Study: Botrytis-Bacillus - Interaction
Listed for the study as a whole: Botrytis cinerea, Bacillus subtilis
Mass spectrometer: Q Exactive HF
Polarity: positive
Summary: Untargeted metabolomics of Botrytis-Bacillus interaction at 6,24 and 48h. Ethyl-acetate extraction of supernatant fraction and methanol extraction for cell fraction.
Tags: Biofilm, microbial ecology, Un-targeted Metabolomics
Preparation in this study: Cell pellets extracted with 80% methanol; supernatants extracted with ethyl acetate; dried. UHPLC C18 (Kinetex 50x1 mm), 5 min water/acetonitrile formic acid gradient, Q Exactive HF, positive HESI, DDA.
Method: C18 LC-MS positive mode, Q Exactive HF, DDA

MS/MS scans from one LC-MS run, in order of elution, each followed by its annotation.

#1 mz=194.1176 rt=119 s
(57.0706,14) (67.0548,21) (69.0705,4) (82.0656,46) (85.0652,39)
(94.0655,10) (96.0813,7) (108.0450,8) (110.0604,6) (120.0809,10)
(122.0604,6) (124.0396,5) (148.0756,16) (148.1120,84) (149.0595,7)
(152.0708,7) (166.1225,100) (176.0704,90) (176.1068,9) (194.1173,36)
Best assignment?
The ion is C11H16NO2+.
Assigned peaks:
  57.0706 C4H9+
  67.0548 C5H7+
  69.0705 C5H9+
  82.0656 C5H8N+
  85.0652 C5H9O+
  94.0655 C6H8N+
  96.0813 C6H10N+ (C5H6O2 lost)
  108.0450 C6H6NO+ (C5H10O lost)
  110.0604 C6H8NO+ (C5H8O lost)
  120.0809 C8H10N+ (C3H6O2 lost)
  122.0604 C7H8NO+ (C4H8O lost)
  124.0396 C6H6NO2+ (C5H10 lost)
  148.0756 C9H10NO+ (C2H6O lost)
  148.1120 C10H14N+ (CH2O2 lost)
  149.0595 C9H9O2+ (C2H7N lost)
  152.0708 C8H10NO2+ (C3H6 lost)
  166.1225 C10H16NO+ (CO lost)
  176.1068 C11H14NO+ (H2O lost)
  194.1173 precursor

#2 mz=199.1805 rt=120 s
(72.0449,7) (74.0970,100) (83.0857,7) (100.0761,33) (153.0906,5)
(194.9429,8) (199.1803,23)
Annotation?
Likely formula C11H22N2O ([M+H]+, ion C11H23N2O+).
Chance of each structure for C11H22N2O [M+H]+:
  3-cyclohexyl-1,1-diethylurea, CCN(CC)C(=O)NC1CCCCC1, p=20%
  not listed, p=80%
Assigned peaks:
  72.0449 C3H6NO+
  74.0970 C4H12N+
  83.0857 C6H11+
  100.0761 C5H10NO+ (C6H13N lost)
  199.1803 precursor

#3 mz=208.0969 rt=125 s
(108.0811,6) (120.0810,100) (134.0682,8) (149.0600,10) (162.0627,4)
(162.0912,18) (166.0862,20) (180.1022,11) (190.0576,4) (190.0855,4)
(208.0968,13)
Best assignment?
Likely formula C11H13NO3 ([M+H]+, ion C11H14NO3+). Likely class: Carboxylic acids and derivatives.
Chance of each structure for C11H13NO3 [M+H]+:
  N-acetylphenylalanine, CC(=O)NC(Cc1ccccc1)C(=O)O, p=36%
  not listed, p=64%
Assigned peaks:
  108.0811 C7H10N+
  120.0810 C8H10N+ (C3H4O3 lost)
  149.0600 C9H9O2+ (C2H5NO lost)
  162.0912 C10H12NO+ (CH2O2 lost)
  166.0862 C9H12NO2+ (C2H2O lost)
  180.1022 C10H14NO2+ (CO lost)
  208.0968 precursor

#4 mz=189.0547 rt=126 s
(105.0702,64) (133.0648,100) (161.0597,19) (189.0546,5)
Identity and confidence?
The ion is C11H9O3+.
Assigned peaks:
  105.0702 C8H9+ (C3O3 lost)
  133.0648 C9H9O+ (C2O2 lost)
  161.0597 C10H9O2+ (CO lost)
  189.0546 precursor

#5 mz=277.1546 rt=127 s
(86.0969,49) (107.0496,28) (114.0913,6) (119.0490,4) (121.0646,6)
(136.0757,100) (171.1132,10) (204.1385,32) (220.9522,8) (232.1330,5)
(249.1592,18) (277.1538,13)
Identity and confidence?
Tentative: Cyclo(Tyr-Leu) (C15H20N2O3, [M+H]+), CC(C)CC1NC(=O)C(Cc2ccc(O)cc2)NC1=O, or a close isomer.
Assigned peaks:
  86.0969 C5H12N+
  107.0496 C7H7O+
  114.0913 C6H12NO+
  119.0490 C8H7O+
  121.0646 C8H9O+
  136.0757 C8H10NO+
  171.1132 C8H15N2O2+
  204.1385 C13H18NO+ (C2H3NO2 lost)
  232.1330 C14H18NO2+ (CH3NO lost)
  249.1592 C14H21N2O2+ (CO lost)
  277.1538 precursor

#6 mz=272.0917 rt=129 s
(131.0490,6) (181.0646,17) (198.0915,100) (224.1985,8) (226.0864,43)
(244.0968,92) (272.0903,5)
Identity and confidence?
The ion is C15H14NO4+. Likely class: Carboxylic acids and derivatives.
Assigned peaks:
  131.0490 C9H7O+
  181.0646 C13H9O+ (C2H5NO3 lost)
  198.0915 C13H12NO+ (C2H2O3 lost)
  226.0864 C14H12NO2+ (CH2O2 lost)
  244.0968 C14H14NO3+ (CO lost)
  272.0903 precursor

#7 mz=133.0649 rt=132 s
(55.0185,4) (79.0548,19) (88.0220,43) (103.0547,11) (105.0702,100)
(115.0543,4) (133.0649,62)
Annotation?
The ion is C9H9O+.
Assigned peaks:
  55.0185 C3H3O+ (C6H6 lost)
  79.0548 C6H7+ (C3H2O lost)
  103.0547 C8H7+ (CH2O lost)
  105.0702 C8H9+ (CO lost)
  115.0543 C9H7+ (H2O lost)
  133.0649 precursor

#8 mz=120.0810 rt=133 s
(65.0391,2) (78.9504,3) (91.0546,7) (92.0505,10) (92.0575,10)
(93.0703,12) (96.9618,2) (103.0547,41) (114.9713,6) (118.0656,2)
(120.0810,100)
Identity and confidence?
The ion is C8H10N+.
Assigned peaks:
  65.0391 C5H5+ (C3H5N lost)
  91.0546 C7H7+ (CH3N lost)
  92.0505 C6H6N+ (C2H4 lost)
  93.0703 C7H9+ (HCN lost)
  103.0547 C8H7+ (NH3 lost)
  120.0810 precursor

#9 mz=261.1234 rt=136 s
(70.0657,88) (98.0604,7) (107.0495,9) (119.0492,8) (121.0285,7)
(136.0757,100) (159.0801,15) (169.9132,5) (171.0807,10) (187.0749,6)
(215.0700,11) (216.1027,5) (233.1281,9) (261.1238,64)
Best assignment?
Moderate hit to cyclo(tyrosyl-prolyl), c1cc(CC2N=C(O)C3CCCN3C2=O)ccc1O; C14H16N2O3 as [M+H]+. The formula is firmer than the structure.
Assigned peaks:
  70.0657 C4H8N+
  98.0604 C5H8NO+
  107.0495 C7H7O+
  119.0492 C8H7O+
  136.0757 C8H10NO+
  233.1281 C13H17N2O2+ (CO lost)
  261.1238 precursor

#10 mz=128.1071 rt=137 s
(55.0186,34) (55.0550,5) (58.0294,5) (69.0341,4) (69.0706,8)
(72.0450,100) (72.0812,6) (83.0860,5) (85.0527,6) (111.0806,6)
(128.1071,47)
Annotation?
The ion is C7H14NO+. May be an in-source fragment.
Assigned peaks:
  55.0186 C3H3O+ (C4H11N lost)
  55.0550 C4H7+ (C3H7NO lost)
  58.0294 C2H4NO+ (C5H10 lost)
  69.0341 C4H5O+ (C3H9N lost)
  69.0706 C5H9+ (C2H5NO lost)
  72.0450 C3H6NO+ (C4H8 lost)
  72.0812 C4H10N+ (C3H4O lost)
  83.0860 C6H11+ (CH3NO lost)
  111.0806 C7H11O+ (NH3 lost)
  128.1071 precursor

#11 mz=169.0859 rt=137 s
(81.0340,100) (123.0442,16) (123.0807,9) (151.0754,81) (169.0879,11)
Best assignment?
Likely formula C9H12O3 ([M+H]+, ion C9H13O3+).
Chance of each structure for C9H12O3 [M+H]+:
  Furfuryl butyrate, CCCC(=O)OCc1ccco1, p=34%
  not listed, p=66%
Assigned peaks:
  81.0340 C5H5O+ (C4H8O2 lost)
  123.0442 C7H7O2+ (C2H6O lost)
  123.0807 C8H11O+ (CH2O2 lost)
  151.0754 C9H11O2+ (H2O lost)
  169.0879 precursor

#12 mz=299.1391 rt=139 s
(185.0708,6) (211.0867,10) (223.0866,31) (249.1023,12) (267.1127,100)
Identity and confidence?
Likely formula C17H18N2O3 ([M+H]+, ion C17H19N2O3+). Likely class: Harmala alkaloids.
Assigned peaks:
  185.0708 C11H9N2O+
  211.0867 C13H11N2O+ (C4H8O2 lost)
  223.0866 C14H11N2O+ (C3H8O2 lost)
  249.1023 C16H13N2O+ (CH6O2 lost)
  267.1127 C16H15N2O2+ (CH4O lost)

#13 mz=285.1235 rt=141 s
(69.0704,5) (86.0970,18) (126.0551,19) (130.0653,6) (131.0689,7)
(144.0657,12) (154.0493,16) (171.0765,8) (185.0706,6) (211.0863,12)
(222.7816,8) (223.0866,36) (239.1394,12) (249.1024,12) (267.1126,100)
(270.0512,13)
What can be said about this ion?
Likely formula C16H16N2O3 ([M+H]+, ion C16H17N2O3+).
Chance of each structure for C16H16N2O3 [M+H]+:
  Fusarindole D, O=C(CCC(O)CO)c1nccc2c1[nH]c1ccccc12, p=24%
  Fusarindole E, O=C(c1nccc2c1[nH]c1ccccc12)C(O)CCCO, p=6%
  O=C(CCCC(O)O)c1nccc2c1[nH]c1ccccc12 (in silico), p=4%
  O=C(CCCCO)c1nccc2c1[nH]c1ccc(O)cc12, p=4%
  not listed, p=62%
Assigned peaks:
  69.0704 C5H9+
  126.0551 C6H8NO2+
  130.0653 C9H8N+
  144.0657 C6H10NO3+
  154.0493 C7H8NO3+
  171.0765 C7H11N2O3+
  185.0706 C11H9N2O+
  211.0863 C13H11N2O+ (C3H6O2 lost)
  223.0866 C14H11N2O+ (C2H6O2 lost)
  249.1024 C16H13N2O+ (2 H2O lost)
  267.1126 C16H15N2O2+ (H2O lost)

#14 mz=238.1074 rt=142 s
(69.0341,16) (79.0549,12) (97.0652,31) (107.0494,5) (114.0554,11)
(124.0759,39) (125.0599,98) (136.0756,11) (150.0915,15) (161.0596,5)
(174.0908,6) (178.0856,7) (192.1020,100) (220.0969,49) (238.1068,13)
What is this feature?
Likely formula C12H15NO4 ([M+H]+, ion C12H16NO4+).
Assigned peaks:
  69.0341 C4H5O+
  79.0549 C6H7+
  97.0652 C6H9O+
  107.0494 C7H7O+
  114.0554 C5H8NO2+
  124.0759 C7H10NO+
  125.0599 C7H9O2+
  136.0756 C8H10NO+
  150.0915 C9H12NO+ (C3H4O3 lost)
  161.0596 C10H9O2+ (C2H7NO2 lost)
  174.0908 C11H12NO+ (CH2O2 + H2O lost)
  178.0856 C10H12NO2+ (C2H4O2 lost)
  192.1020 C11H14NO2+ (CH2O2 lost)
  220.0969 C12H14NO3+ (H2O lost)
  238.1068 precursor

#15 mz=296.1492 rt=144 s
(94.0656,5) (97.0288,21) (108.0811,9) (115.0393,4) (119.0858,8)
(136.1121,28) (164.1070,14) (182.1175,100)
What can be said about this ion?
The ion is C15H22NO5+.
Assigned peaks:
  94.0656 C6H8N+
  97.0288 C5H5O2+
  108.0811 C7H10N+
  115.0393 C5H7O3+
  119.0858 C9H11+
  136.1121 C9H14N+
  164.1070 C10H14NO+
  182.1175 C10H16NO2+

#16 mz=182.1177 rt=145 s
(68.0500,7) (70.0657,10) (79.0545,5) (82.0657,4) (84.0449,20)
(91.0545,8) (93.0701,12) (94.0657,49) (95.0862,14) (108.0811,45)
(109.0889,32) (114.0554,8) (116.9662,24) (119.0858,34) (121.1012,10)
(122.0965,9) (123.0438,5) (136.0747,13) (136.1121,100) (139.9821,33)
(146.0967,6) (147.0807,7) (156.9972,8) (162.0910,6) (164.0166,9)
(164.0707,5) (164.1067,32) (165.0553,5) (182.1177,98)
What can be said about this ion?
The ion is C10H16NO2+.
Assigned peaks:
  68.0500 C4H6N+
  70.0657 C4H8N+
  79.0545 C6H7+
  82.0657 C5H8N+
  84.0449 C4H6NO+ (C6H10O lost)
  91.0545 C7H7+ (C3H9NO2 lost)
  93.0701 C7H9+ (C3H7NO2 lost)
  94.0657 C6H8N+ (C4H8O2 lost)
  95.0862 C7H11+ (C3H5NO2 lost)
  108.0811 C7H10N+ (C3H6O2 lost)
  114.0554 C5H8NO2+ (C5H8 lost)
  119.0858 C9H11+ (CH5NO2 lost)
  121.1012 C9H13+ (CH3NO2 lost)
  122.0965 C8H12N+ (C2H4O2 lost)
  123.0438 C7H7O2+ (C3H9N lost)
  136.1121 C9H14N+ (CH2O2 lost)
  146.0967 C10H12N+ (2 H2O lost)
  147.0807 C10H11O+ (H2O + NH3 lost)
  164.1067 C10H14NO+ (H2O lost)
  182.1177 precursor

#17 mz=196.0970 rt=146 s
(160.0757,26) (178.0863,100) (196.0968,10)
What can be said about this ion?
Likely formula C10H13NO3 ([M+H]+, ion C10H14NO3+).
Chance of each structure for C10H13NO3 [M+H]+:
  CCCNc1c(O)cccc1C(=O)O, p=10%
  2-(4-hydroxyanilino)butanoic acid, CCC(Nc1ccc(O)cc1)C(=O)O, p=4%
  not listed, p=86%
Assigned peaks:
  160.0757 C10H10NO+ (2 H2O lost)
  178.0863 C10H12NO2+ (H2O lost)
  196.0968 precursor

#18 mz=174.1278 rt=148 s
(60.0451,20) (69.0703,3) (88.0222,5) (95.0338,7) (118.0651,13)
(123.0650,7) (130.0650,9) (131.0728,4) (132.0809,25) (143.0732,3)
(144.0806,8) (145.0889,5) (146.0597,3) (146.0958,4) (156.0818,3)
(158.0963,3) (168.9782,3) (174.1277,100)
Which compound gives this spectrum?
Likely formula C12H15N ([M+H]+, ion C12H16N+).
Chance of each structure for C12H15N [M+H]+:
  2,2,4-Trimethyl-1,2-dihydroquinoline, CC1=CC(C)(C)Nc2ccccc21, p=29%
  not listed, p=71%
Assigned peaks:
  69.0703 C5H9+
  118.0651 C8H8N+ (C4H8 lost)
  130.0650 C9H8N+ (C3H8 lost)
  131.0728 C9H9N+•
  132.0809 C9H10N+ (C3H6 lost)
  144.0806 C10H10N+ (C2H6 lost)
  145.0889 C10H11N+•
  146.0958 C10H12N+ (C2H4 lost)
  158.0963 C11H12N+ (CH4 lost)
  174.1277 precursor
